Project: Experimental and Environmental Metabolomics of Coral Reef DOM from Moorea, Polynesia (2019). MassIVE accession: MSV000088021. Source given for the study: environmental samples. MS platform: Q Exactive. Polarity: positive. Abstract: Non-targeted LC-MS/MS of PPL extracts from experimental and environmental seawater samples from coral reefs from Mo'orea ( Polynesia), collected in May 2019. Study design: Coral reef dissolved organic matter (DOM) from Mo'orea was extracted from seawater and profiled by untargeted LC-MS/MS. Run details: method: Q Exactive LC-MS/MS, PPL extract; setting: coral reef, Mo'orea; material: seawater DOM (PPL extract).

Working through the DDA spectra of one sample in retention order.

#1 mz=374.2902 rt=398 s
85.0285 100.00 C4H5O2+
95.0855 3.05
97.1012 4.21 C7H13+
121.1012 3.11
144.1020 3.41
177.1638 8.45 C13H21+ (C7H19NO5 lost)
195.1743 9.49 C13H23O+ (C7H17NO4 lost)
297.2062 17.03 C17H29O4+ (C3H11NO lost)
374.2903 71.29 C20H40NO5+ (precursor)
Annotation: CAR 13:0;O, C20H39NO5, [M+H]+; acylcarnitine by its class-specific fragments.

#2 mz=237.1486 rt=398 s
81.0701 3.97 C6H9+ (C8H12O3 lost)
93.0699 5.99 C7H9+ (C7H12O3 lost)
95.0492 4.45 C6H7O+ (C8H14O2 lost)
107.0492 27.88 C7H7O+ (C7H14O2 lost)
107.0856 7.34 C8H11+ (C6H10O3 lost)
109.0649 4.78 C7H9O+ (C7H12O2 lost)
119.0856 4.75 C9H11+ (C5H10O3 lost)
121.0648 19.86 C8H9O+ (C6H12O2 lost)
123.0441 6.00 C7H7O2+ (C7H14O lost)
131.0856 5.77 C10H11+ (C4H10O3 lost)
133.1012 4.56 C10H13+ (C4H8O3 lost)
135.0805 7.93 C9H11O+ (C5H10O2 lost)
137.0598 8.17 C8H9O2+ (C6H12O lost)
137.0961 4.19 C9H13O+ (C5H8O2 lost)
139.0754 10.08 C8H11O2+ (C6H10O lost)
145.1013 4.00 C11H13+ (C3H8O3 lost)
159.1170 20.98 C12H15+ (C2H6O3 lost)
163.0755 8.42 C10H11O2+ (C4H10O lost)
167.0704 25.39 C9H11O3+ (C5H10 lost)
173.1326 5.36 C13H17+ (CH2O2 + H2O lost)
177.0914 4.61 C11H13O2+ (C3H8O lost)
177.1275 11.17 C12H17O+ (C2H4O2 lost)
179.1068 5.46 C11H15O2+ (C3H6O lost)
181.0860 9.57 C10H13O3+ (C4H8 lost)
191.1431 11.35 C13H19O+ (CH2O2 lost)
201.1276 3.99 C14H17O+ (2 H2O lost)
219.1381 16.87 C14H19O2+ (H2O lost)
237.1486 100.00 C14H21O3+ (precursor)
Annotation: Ion formula C14H21O3+; adduct and structure open. Estimated probability 1.00.

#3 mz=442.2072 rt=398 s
101.0599 27.86 C5H9O2+
107.0856 29.13 C8H11+
109.0647 27.56 C7H9O+
123.0804 27.15 C8H11O+
133.1013 27.83 C10H13+
145.1013 37.67 C11H13+
203.1067 31.88 C13H15O2+
297.1485 27.61 C19H21O3+ (C2H11NO6 lost)
301.1439 33.91 C18H21O4+ (C3H11NO5 lost)
315.1593 43.14 C19H23O4+ (C2H9NO5 lost)
319.1541 28.66 C18H23O5+ (C3H9NO4 lost)
329.1383 39.70 C19H21O5+ (C2H11NO4 lost)
333.1700 27.71 C19H25O5+ (C2H7NO4 lost)
343.1536 42.53 C20H23O5+ (CH9NO4 lost)
343.1911 40.92
347.1494 49.93 C19H23O6+ (C2H9NO3 lost)
361.1649 71.48 C20H25O6+ (CH7NO3 lost)
361.2018 31.10
365.1595 32.42 C19H25O7+ (C2H7NO2 lost)
371.1882 43.80
375.1423 32.76
379.1758 53.22 C20H27O7+ (CH5NO2 lost)
389.1586 70.02 C21H25O7+ (2 H2O + NH3 lost)
389.1973 55.47
393.1545 36.67 C20H25O8+ (CH7NO lost)
407.1699 100.00 C21H27O8+ (H2O + NH3 lost)
407.2090 44.80
425.1777 42.75
Annotation: Likely formula C21H28O9 ([M+NH4]+, ion C21H32NO9+). Estimated probability 0.97.

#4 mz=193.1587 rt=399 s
79.0544 16.27 C6H7+ (C7H14O lost)
81.0701 6.98 C6H9+ (C7H12O lost)
91.0543 5.98 C7H7+ (C6H14O lost)
93.0699 5.97 C7H9+ (C6H12O lost)
95.0491 3.40 C6H7O+ (C7H14 lost)
95.0856 8.23 C7H11+ (C6H10O lost)
97.0648 2.75 C6H9O+ (C7H12 lost)
105.0700 10.83 C8H9+ (C5H12O lost)
107.0855 5.72 C8H11+ (C5H10O lost)
109.0649 3.95 C7H9O+ (C6H12 lost)
109.1012 8.34 C8H13+ (C5H8O lost)
119.0856 12.84 C9H11+ (C4H10O lost)
120.0525 3.37
121.1013 3.48 C9H13+ (C4H8O lost)
123.0805 12.18 C8H11O+ (C5H10 lost)
133.0650 3.43
133.1012 13.12 C10H13+ (C3H8O lost)
135.0805 2.95 C9H11O+ (C4H10 lost)
135.1169 2.77 C10H15+ (C3H6O lost)
137.0962 5.30 C9H13O+ (C4H8 lost)
147.0806 6.01
147.1169 10.44 C11H15+ (C2H6O lost)
151.0756 4.00
151.1122 2.99 C10H15O+ (C3H6 lost)
175.0754 2.87
175.1119 4.74
175.1482 8.87 C13H19+ (H2O lost)
193.1587 100.00 C13H21O+ (precursor)
Annotation: Ion formula C13H21O+; adduct and structure open. Estimated probability 1.00.

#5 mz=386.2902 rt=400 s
81.0701 7.91 C6H9+
83.0857 2.84 C6H11+
85.0285 55.86 C4H5O2+
93.0699 2.42 C7H9+
95.0856 23.17 C7H11+
97.0649 2.09
97.1012 2.29 C7H13+
103.0390 3.00 C4H7O3+
105.0699 2.01
107.0855 2.57 C8H11+
109.0649 1.87
109.1012 15.99 C8H13+
114.1278 1.87
119.0856 2.20
121.1012 1.86
123.0805 2.35 C8H11O+
123.1168 5.10 C9H15+
133.1012 3.56 C10H13+
144.1020 4.03 C7H14NO2+
147.1169 3.09 C11H15+
149.1326 2.85 C11H17+
163.1482 3.77 C12H19+
165.1639 18.81 C12H21+
189.1638 11.26 C14H21+ (C7H19NO5 lost)
207.1744 18.55 C14H23O+ (C7H17NO4 lost)
309.2057 3.15 C18H29O4+ (C3H11NO lost)
351.1440 1.77
386.2904 100.00 C21H40NO5+ (precursor)
Annotation: acylcarnitine; CAR 14:1;O; C21H39NO5; [M+H]+.

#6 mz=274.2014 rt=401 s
81.0701 8.75 C6H9+ (C8H19NO4 lost)
83.0493 9.76 C5H7O+ (C9H21NO3 lost)
85.1013 17.90 C6H13+ (C8H15NO4 lost)
95.0856 10.84 C7H11+ (C7H17NO4 lost)
99.0805 5.26 C6H11O+ (C8H17NO3 lost)
101.0598 42.24 C5H9O2+ (C9H19NO2 lost)
111.0441 49.37 C6H7O2+ (C8H21NO2 lost)
113.0961 18.26 C7H13O+ (C7H15NO3 lost)
119.0856 5.85 C9H11+ (C5H17NO4 lost)
123.0805 4.30 C8H11O+ (C6H17NO3 lost)
127.0754 12.18 C7H11O2+ (C7H17NO2 lost)
129.0546 27.64 C6H9O3+ (C8H19NO lost)
133.1011 3.77
137.0962 6.75 C9H13O+ (C5H15NO3 lost)
147.0652 13.24 C6H11O4+ (C8H17N lost)
155.1067 23.55 C9H15O2+ (C5H13NO2 lost)
175.1482 7.96 C13H19+ (CH9NO4 lost)
177.1274 11.98 C12H17O+ (C2H11NO3 lost)
193.1588 18.74 C13H21O+ (CH7NO3 lost)
221.1538 60.64 C14H21O2+ (2 H2O + NH3 lost)
239.1643 100.00 C14H23O3+ (H2O + NH3 lost)
Annotation: Ion formula C14H28NO4+; adduct and structure open. Class: Fatty Acyls. Estimated probability 1.00.

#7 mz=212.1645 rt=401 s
79.0544 8.76 C6H7+ (C6H15NO2 lost)
81.0701 31.10 C6H9+ (C6H13NO2 lost)
83.0857 34.72 C6H11+ (C6H11NO2 lost)
86.0602 4.69 C4H8NO+ (C8H14O lost)
93.0700 30.98 C7H9+ (C5H13NO2 lost)
95.0856 15.93 C7H11+ (C5H11NO2 lost)
97.0649 13.43 C6H9O+ (C6H13NO lost)
97.1012 5.52 C7H13+ (C5H9NO2 lost)
100.0758 8.41 C5H10NO+ (C7H12O lost)
107.0856 24.11 C8H11+ (C4H11NO2 lost)
109.1012 8.54 C8H13+ (C4H9NO2 lost)
110.0966 5.22 C7H12N+ (C5H10O2 lost)
111.0805 13.76 C7H11O+ (C5H11NO lost)
114.0914 7.89 C6H12NO+ (C6H10O lost)
119.0604 5.29
121.1012 18.01 C9H13+ (C3H9NO2 lost)
123.1170 4.95 C9H15+ (C3H7NO2 lost)
128.1070 4.47 C7H14NO+ (C5H8O lost)
133.1014 4.53 C10H13+ (C2H9NO2 lost)
135.1169 8.09 C10H15+ (C2H7NO2 lost)
149.1327 69.24 C11H17+ (CH5NO2 lost)
159.1171 14.73 C12H15+ (2 H2O + NH3 lost)
166.1592 95.90 C11H20N+ (CH2O2 lost)
167.1431 21.00 C11H19O+ (CH3NO lost)
177.1273 6.74 C12H17O+ (H2O + NH3 lost)
184.1697 15.04 C11H22NO+ (CO lost)
194.1540 20.10 C12H20NO+ (H2O lost)
212.1643 100.00 C12H22NO2+ (precursor)
Annotation: Ion formula C12H22NO2+; adduct and structure open. Estimated probability 1.00.

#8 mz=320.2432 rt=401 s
81.0701 15.04 C6H9+
93.0700 14.66 C7H9+
95.0855 17.13 C7H11+
107.0858 14.33 C8H11+
109.0649 13.83 C7H9O+
111.0442 11.41 C6H7O2+
113.0962 11.38 C7H13O+
119.0857 11.44 C9H11+
121.1014 12.13 C9H13+ (C7H21NO5 lost)
123.0805 12.84 C8H11O+ (C8H23NO4 lost)
126.0220 14.56
133.1013 12.45 C10H13+ (C6H21NO5 lost)
193.1587 26.25 C13H21O+ (C3H13NO4 lost)
195.1171 12.65
221.1539 100.00 C14H21O2+ (C2H13NO3 lost)
223.1122 23.07
239.1644 61.18 C14H23O3+ (C2H11NO2 lost)
241.1223 42.63
256.1413 10.26
257.1756 24.91 C14H25O4+ (C2H9NO lost)
258.1306 11.58
285.1116 10.33
285.1467 10.63
288.1260 11.00
302.1441 16.35
302.1786 27.83
303.1245 10.05
303.1605 17.27
Annotation: Likely formula C16H30O5 ([M+NH4]+, ion C16H34NO5+). Estimated probability 0.90.

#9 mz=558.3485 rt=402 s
81.0701 11.98 C6H9+
87.0442 11.09 C4H7O2+
89.0598 69.43 C4H9O2+
99.0442 100.00 C5H7O2+
99.0805 25.12 C6H11O+
107.0855 3.06
109.0649 3.47
117.0546 3.40
123.0807 3.03
131.0706 3.24
133.0860 55.32 C6H13O3+
143.0706 3.69
143.1067 7.04 C8H15O2+
177.1125 10.49 C8H17O4+
187.1330 5.22 C10H19O3+
215.1281 3.42
231.1586 3.37
239.1487 4.03 C10H23O6+
303.1808 8.74 C15H27O6+
347.2069 4.02
541.3229 7.37 C25H49O12+ (NH3 lost)
Annotation: Likely formula C25H48O12 ([M+NH4]+, ion C25H52NO12+). Estimated probability 0.97.

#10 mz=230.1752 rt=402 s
81.0701 6.66 C6H9+ (C6H15NO3 lost)
83.0857 7.67 C6H11+ (C6H13NO3 lost)
93.0700 7.08 C7H9+ (C5H15NO3 lost)
95.0856 4.15 C7H11+ (C5H13NO3 lost)
97.0648 4.10 C6H9O+ (C6H15NO2 lost)
107.0855 6.27 C8H11+ (C4H13NO3 lost)
109.1013 3.60
111.0805 3.38
121.1012 4.40 C9H13+ (C3H11NO3 lost)
135.0804 4.92 C9H11O+ (C3H13NO2 lost)
149.1326 21.97 C11H17+ (CH7NO3 lost)
159.1170 4.05 C12H15+ (H9NO3 lost)
166.1591 28.40 C11H20N+ (CH2O2 + H2O lost)
167.1432 8.61 C11H19O+ (CH5NO2 lost)
177.1274 3.44
184.1697 5.99 C11H22NO+ (CH2O2 lost)
194.1540 12.71 C12H20NO+ (2 H2O lost)
195.1381 4.44 C12H19O2+ (H2O + NH3 lost)
199.0965 4.00
212.1646 100.00 C12H22NO2+ (H2O lost)
213.1124 3.63
Annotation: Likely formula C12H23NO3 ([M+H]+, ion C12H24NO3+). Class: Fatty Acyls. Estimated probability 0.98.
Chance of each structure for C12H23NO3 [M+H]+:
  12-amino-12-oxododecanoic acid, NC(=O)CCCCCCCCCCC(=O)O (in silico) 0.21
  other 0.79

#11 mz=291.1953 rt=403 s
81.0701 14.90 C6H9+
93.0700 16.21 C7H9+ (C11H18O3 lost)
95.0856 14.16 C7H11+ (C11H16O3 lost)
105.0699 13.67 C8H9+ (C10H18O3 lost)
107.0493 13.15 C7H7O+ (C11H20O2 lost)
107.0856 16.63 C8H11+ (C10H16O3 lost)
109.0650 17.52 C7H9O+ (C11H18O2 lost)
109.1012 12.02 C8H13+ (C10H14O3 lost)
119.0857 15.32 C9H11+ (C9H16O3 lost)
121.0649 15.84 C8H9O+ (C10H18O2 lost)
121.1013 13.95 C9H13+ (C9H14O3 lost)
131.0857 18.18 C10H11+ (C8H16O3 lost)
135.0806 16.58 C9H11O+ (C9H16O2 lost)
145.1013 20.58 C11H13+ (C7H14O3 lost)
147.0806 12.62 C10H11O+ (C8H16O2 lost)
149.0962 19.79 C10H13O+ (C8H14O2 lost)
157.1014 16.53 C12H13+ (C6H14O3 lost)
159.1170 13.85 C12H15+ (C6H12O3 lost)
161.0963 12.66 C11H13O+ (C7H14O2 lost)
171.1168 13.28 C13H15+ (C5H12O3 lost)
173.1324 14.25 C13H17+ (C5H10O3 lost)
196.1415 17.80
219.1381 13.16 C14H19O2+ (C4H8O lost)
231.1378 12.03 C15H19O2+ (C3H8O lost)
238.1524 23.93
273.1497 16.42
273.1857 36.43 C18H25O2+ (H2O lost)
291.1962 100.00 C18H27O3+ (precursor)
Annotation: Ion formula C18H27O3+; adduct and structure open. Estimated probability 1.00.

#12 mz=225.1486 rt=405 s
79.0546 3.42
81.0701 8.17 C6H9+ (C7H12O3 lost)
85.0650 4.14 C5H9O+ (C8H12O2 lost)
93.0700 4.64 C7H9+ (C6H12O3 lost)
95.0493 6.34 C6H7O+ (C7H14O2 lost)
95.0856 7.96 C7H11+ (C6H10O3 lost)
105.0699 7.57 C8H9+ (C5H12O3 lost)
107.0856 7.50 C8H11+ (C5H10O3 lost)
109.0649 6.77 C7H9O+ (C6H12O2 lost)
109.1013 5.25 C8H13+ (C5H8O3 lost)
119.0856 8.20 C9H11+ (C4H10O3 lost)
121.1012 100.00 C9H13+ (C4H8O3 lost)
123.0805 6.02 C8H11O+ (C5H10O2 lost)
123.1168 7.04 C9H15+ (C4H6O3 lost)
133.1013 6.10 C10H13+ (C3H8O3 lost)
147.0805 3.61
147.1169 8.34 C11H15+ (C2H6O3 lost)
149.0963 8.92 C10H13O+ (C3H8O2 lost)
151.0757 4.13 C9H11O2+ (C4H10O lost)
151.1119 11.12 C10H15O+ (C3H6O2 lost)
161.1326 13.26 C12H17+ (CH2O2 + H2O lost)
165.0913 5.93 C10H13O2+ (C3H8O lost)
165.1275 42.33 C11H17O+ (C2H4O2 lost)
179.1432 9.01 C12H19O+ (CH2O2 lost)
189.1273 3.54
207.1034 4.61
207.1381 39.58 C13H19O2+ (H2O lost)
225.1482 23.71 C13H21O3+ (precursor)
Annotation: Ion formula C13H21O3+; adduct and structure open. Estimated probability 1.00.

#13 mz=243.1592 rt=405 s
81.0337 21.89 C5H5O+ (C8H18O3 lost)
81.0701 4.84 C6H9+ (C7H14O4 lost)
95.0492 5.44 C6H7O+ (C7H16O3 lost)
95.0855 3.06
105.0700 4.71 C8H9+ (C5H14O4 lost)
109.1013 3.55
119.0856 3.06
133.1013 10.85 C10H13+ (C3H10O4 lost)
141.0546 9.34 C7H9O3+ (C6H14O lost)
141.1274 9.35 C9H17O+ (C4H6O3 lost)
147.1169 7.17 C11H15+ (C2H8O4 lost)
151.1118 13.43 C10H15O+ (C3H8O3 lost)
165.1275 100.00 C11H17O+ (C2H6O3 lost)
169.1224 5.11 C10H17O2+ (C3H6O2 lost)
179.1068 3.68
225.1485 13.82 C13H21O3+ (H2O lost)
Annotation: Ion formula C13H23O4+; adduct and structure open. Estimated probability 1.00.

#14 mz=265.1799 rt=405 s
81.0701 6.32 C6H9+ (C10H16O3 lost)
93.0699 7.68 C7H9+ (C9H16O3 lost)
95.0856 8.05 C7H11+ (C9H14O3 lost)
105.0700 5.64 C8H9+ (C8H16O3 lost)
107.0856 13.00 C8H11+ (C8H14O3 lost)
119.0856 8.16 C9H11+ (C7H14O3 lost)
121.0648 6.07 C8H9O+ (C8H16O2 lost)
121.1013 10.52 C9H13+ (C7H12O3 lost)
131.0857 7.24 C10H11+ (C6H14O3 lost)
133.1013 6.82 C10H13+ (C6H12O3 lost)
135.0806 7.90 C9H11O+ (C7H14O2 lost)
135.1169 7.21 C10H15+ (C6H10O3 lost)
145.1013 16.47 C11H13+ (C5H12O3 lost)
149.0962 32.79 C10H13O+ (C6H12O2 lost)
159.1170 12.24 C12H15+ (C4H10O3 lost)
163.1119 19.48 C11H15O+ (C5H10O2 lost)
187.1118 6.07 C13H15O+ (C3H10O2 lost)
187.1482 6.28 C14H19+ (C2H6O3 lost)
191.1067 9.60 C12H15O2+ (C4H10O lost)
201.1639 6.92 C15H21+ (CH2O2 + H2O lost)
205.1225 6.74 C13H17O2+ (C3H8O lost)
205.1588 10.43 C14H21O+ (C2H4O2 lost)
209.1173 25.54 C12H17O3+ (C4H8 lost)
219.1744 15.72 C15H23O+ (CH2O2 lost)
229.1588 6.60 C16H21O+ (2 H2O lost)
247.1331 7.93
247.1695 23.28 C16H23O2+ (H2O lost)
265.1800 100.00 C16H25O3+ (precursor)
Annotation: Ion formula C16H25O3+; adduct and structure open. Estimated probability 1.00.

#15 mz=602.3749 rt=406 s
81.0701 12.02 C6H9+
87.0442 15.06 C4H7O2+
89.0598 87.26 C4H9O2+
99.0442 100.00 C5H7O2+
99.0805 22.92 C6H11O+
117.0547 5.60 C5H9O3+
131.0707 3.85
133.0860 62.16 C6H13O3+
143.0703 3.55
143.1068 6.67 C8H15O2+
177.1122 13.02 C8H17O4+
187.1330 3.49
239.1493 3.67
303.1809 7.23 C15H27O6+
347.2065 5.29
391.2336 4.42
585.3499 6.56 C27H53O13+ (NH3 lost)
Annotation: Likely formula C27H52O13 ([M+NH4]+, ion C27H56NO13+). Estimated probability 1.00.

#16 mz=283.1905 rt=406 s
81.0700 3.73
93.0699 5.53 C7H9+ (C9H18O4 lost)
95.0856 4.84 C7H11+ (C9H16O4 lost)
107.0856 8.22 C8H11+ (C8H16O4 lost)
111.0441 4.29 C6H7O2+ (C10H20O2 lost)
119.0857 3.59
121.1012 6.38 C9H13+ (C7H14O4 lost)
123.0805 3.05
125.0962 7.96 C8H13O+ (C8H14O3 lost)
131.0856 4.54 C10H11+ (C6H16O4 lost)
133.1012 3.12
135.0805 3.29
135.1168 3.80
145.1013 8.22 C11H13+ (C5H14O4 lost)
149.0962 14.69 C10H13O+ (C6H14O3 lost)
159.1170 6.71
163.1118 5.41 C11H15O+ (C5H12O3 lost)
191.1067 5.98
201.1639 4.88 C15H21+ (CH6O4 lost)
205.1234 3.02
205.1588 17.60 C14H21O+ (C2H6O3 lost)
209.1172 14.18 C12H17O3+ (C4H10O lost)
219.1745 29.47 C15H23O+ (CH2O2 + H2O lost)
247.1695 16.47 C16H23O2+ (2 H2O lost)
265.1800 100.00 C16H25O3+ (H2O lost)
Annotation: Likely formula C16H26O4 ([M+H]+, ion C16H27O4+). Estimated probability 0.97.

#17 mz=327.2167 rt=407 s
79.0546 6.29 C6H7+
81.0701 9.50 C6H9+
93.0701 8.57 C7H9+
95.0493 5.76 C6H7O+
95.0856 7.12 C7H11+
99.0806 23.46 C6H11O+
105.0700 7.41 C8H9+
107.0493 12.22 C7H7O+
107.0857 7.43 C8H11+
109.0650 13.61 C7H9O+
109.1013 7.79 C8H13+
119.0857 11.73 C9H11+
121.0649 8.80 C8H9O+
121.1013 8.69 C9H13+
123.0805 10.74 C8H11O+
125.0963 6.81 C8H13O+
127.0755 9.80 C7H11O2+
131.0857 7.04 C10H11+ (C8H20O5 lost)
133.1014 5.62 C10H13+ (C8H18O5 lost)
135.0806 7.09 C9H11O+ (C9H20O4 lost)
145.1014 9.10 C11H13+ (C7H18O5 lost)
147.0806 8.92 C10H11O+ (C8H20O4 lost)
149.0964 8.65 C10H13O+ (C8H18O4 lost)
213.0734 6.94
219.1383 17.08
237.1474 9.78
273.1852 29.76 C18H25O2+ (3 H2O lost)
291.1958 100.00 C18H27O3+ (2 H2O lost)
Annotation: Likely formula C18H30O5 ([M+H]+, ion C18H31O5+). Estimated probability 0.84.

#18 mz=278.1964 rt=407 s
81.0337 26.76 C5H5O+ (C8H23NO4 lost)
81.0700 4.36 C6H9+ (C7H19NO5 lost)
95.0492 3.57
99.0805 3.89
105.0699 4.42 C8H9+ (C5H19NO5 lost)
109.0649 3.38
109.1012 4.40 C8H13+ (C5H15NO5 lost)
123.1168 3.71
129.0546 4.92 C6H9O3+ (C7H19NO2 lost)
133.1012 19.64 C10H13+ (C3H15NO5 lost)
141.0546 34.18 C7H9O3+ (C6H19NO2 lost)
141.1273 7.92 C9H17O+ (C4H11NO4 lost)
147.1169 15.12 C11H15+ (C2H13NO5 lost)
151.1118 26.20 C10H15O+ (C3H13NO4 lost)
165.1275 100.00 C11H17O+ (C2H11NO4 lost)
169.1223 11.00 C10H17O2+ (C3H11NO3 lost)
175.1118 7.59 C12H15O+ (CH13NO4 lost)
193.1223 8.45 C12H17O2+ (CH11NO3 lost)
207.1380 7.67 C13H19O2+ (H9NO3 lost)
211.1329 9.18 C12H19O3+ (CH9NO2 lost)
225.1486 50.73 C13H21O3+ (2 H2O + NH3 lost)
243.1592 31.25 C13H23O4+ (H2O + NH3 lost)
Annotation: Likely formula C13H24O5 ([M+NH4]+, ion C13H28NO5+). Estimated probability 0.99.

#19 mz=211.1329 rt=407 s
79.0545 6.60 C6H7+ (C6H12O3 lost)
81.0337 7.33 C5H5O+ (C7H14O2 lost)
81.0701 22.99 C6H9+ (C6H10O3 lost)
85.1013 24.77 C6H13+ (C6H6O3 lost)
91.0543 13.98 C7H7+ (C5H12O3 lost)
93.0700 10.45 C7H9+ (C5H10O3 lost)
95.0492 13.31 C6H7O+ (C6H12O2 lost)
95.0856 40.77 C7H11+ (C5H8O3 lost)
99.0441 15.97 C5H7O2+ (C7H12O lost)
105.0700 20.75 C8H9+ (C4H10O3 lost)
107.0856 14.64 C8H11+ (C4H8O3 lost)
109.0649 9.03 C7H9O+ (C5H10O2 lost)
109.1012 18.32 C8H13+ (C4H6O3 lost)
113.0961 10.24 C7H13O+ (C5H6O2 lost)
119.0856 13.81 C9H11+ (C3H8O3 lost)
123.0805 6.06 C8H11O+ (C4H8O2 lost)
123.1169 12.44 C9H15+ (C3H4O3 lost)
127.0390 100.00 C6H7O3+ (C6H12 lost)
133.1012 62.99 C10H13+ (C2H6O3 lost)
137.0599 5.91 C8H9O2+ (C4H10O lost)
147.1169 19.47 C11H15+ (CH2O2 + H2O lost)
151.0756 8.03 C9H11O2+ (C3H8O lost)
151.1118 31.98 C10H15O+ (C2H4O2 lost)
165.1275 13.37 C11H17O+ (CH2O2 lost)
175.1118 11.11 C12H15O+ (2 H2O lost)
179.1066 6.19 C11H15O2+ (CH4O lost)
193.1224 17.96 C12H17O2+ (H2O lost)
211.1330 49.12 C12H19O3+ (precursor)
Annotation: Ion formula C12H19O3+; adduct and structure open. Estimated probability 1.00.

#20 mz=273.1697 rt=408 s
81.0701 3.90
83.0857 3.51
93.0699 3.08
95.0492 14.00 C6H7O+ (C8H18O4 lost)
95.0856 3.07
107.0856 3.43
121.0649 4.10 C8H9O+ (C6H16O4 lost)
137.0598 7.02 C8H9O2+ (C6H16O3 lost)
139.0755 10.55 C8H11O2+ (C6H14O3 lost)
145.0496 6.48 C6H9O4+ (C8H16O lost)
167.0703 4.67
191.1431 5.40 C13H19O+ (CH6O4 lost)
195.1381 100.00 C12H19O2+ (C2H6O3 lost)
219.1381 4.80 C14H19O2+ (3 H2O lost)
237.1487 39.16 C14H21O3+ (2 H2O lost)
255.1590 4.39 C14H23O4+ (H2O lost)
Annotation: Likely formula C14H24O5 ([M+H]+, ion C14H25O5+). Estimated probability 0.86.

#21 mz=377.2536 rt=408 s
81.0701 22.44 C6H9+
93.0700 14.55 C7H9+
95.0492 22.91 C6H7O+
95.0856 15.77 C7H11+
105.0700 10.22 C8H9+
107.0856 15.12 C8H11+
109.0649 54.05 C7H9O+
119.0856 14.03 C9H11+
121.1013 19.20 C9H13+
123.0805 51.07 C8H11O+
125.0962 12.23 C8H13O+
127.0754 11.26 C7H11O2+
131.0856 12.34 C10H11+
133.1012 10.17 C10H13+
135.0806 12.45 C9H11O+
139.1118 10.75 C9H15O+
145.1013 12.56 C11H13+
149.0963 22.52 C10H13O+
159.1171 14.44 C12H15+
161.0963 10.89 C11H13O+
177.1276 10.30 C12H17O+
201.1275 11.75 C14H17O+ (C5H20O6 lost)
219.1381 11.83
251.1642 17.30
273.1851 28.49 C18H25O2+ (CH12O5 lost)
291.1957 100.00 C18H27O3+ (CH10O4 lost)
305.2115 27.86 C19H29O3+ (H8O4 lost)
323.2232 11.06
Annotation: Likely formula C19H36O7 ([M+H]+, ion C19H37O7+). Class: Fatty Acyls. Estimated probability 0.99.

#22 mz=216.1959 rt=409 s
79.0544 5.55 C6H7+ (C6H19NO2 lost)
81.0701 32.67 C6H9+ (C6H17NO2 lost)
83.0857 44.19 C6H11+ (C6H15NO2 lost)
85.0650 4.92 C5H9O+ (C7H17NO lost)
85.1013 3.60
86.0602 4.07 C4H8NO+ (C8H18O lost)
93.0700 15.27 C7H9+ (C5H17NO2 lost)
95.0856 22.33 C7H11+ (C5H15NO2 lost)
97.0649 16.52 C6H9O+ (C6H17NO lost)
97.1013 37.33 C7H13+ (C5H13NO2 lost)
100.0758 7.01 C5H10NO+ (C7H16O lost)
107.0856 33.45 C8H11+ (C4H15NO2 lost)
109.1012 10.04 C8H13+ (C4H13NO2 lost)
111.0805 18.03 C7H11O+ (C5H15NO lost)
114.0915 6.96 C6H12NO+ (C6H14O lost)
115.0755 4.00
121.1012 26.73 C9H13+ (C3H13NO2 lost)
123.1169 8.65 C9H15+ (C3H11NO2 lost)
125.0962 15.44
128.1071 3.43
129.0911 3.42
135.1169 10.51 C10H15+ (C2H11NO2 lost)
139.1118 7.32 C9H15O+ (C3H11NO lost)
163.1482 100.00 C12H19+ (2 H2O + NH3 lost)
181.1588 48.73 C12H21O+ (H2O + NH3 lost)
198.1853 21.45 C12H24NO+ (H2O lost)
199.1694 4.14 C12H23O2+ (NH3 lost)
216.1961 9.07 C12H26NO2+ (precursor)
Annotation: Ion formula C12H26NO2+; adduct and structure open. Estimated probability 1.00.
